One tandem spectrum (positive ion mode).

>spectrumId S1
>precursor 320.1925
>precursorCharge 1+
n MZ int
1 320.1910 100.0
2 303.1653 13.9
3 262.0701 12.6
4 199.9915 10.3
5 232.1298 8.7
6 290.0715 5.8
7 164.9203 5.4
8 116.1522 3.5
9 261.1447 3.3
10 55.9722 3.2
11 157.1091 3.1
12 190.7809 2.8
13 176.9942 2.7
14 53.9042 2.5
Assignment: No annotation. It comes off at 0.6 min.

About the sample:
Source given for the study: environmental samples
Mass spectrometer: LTQ Orbitrap Elite
Run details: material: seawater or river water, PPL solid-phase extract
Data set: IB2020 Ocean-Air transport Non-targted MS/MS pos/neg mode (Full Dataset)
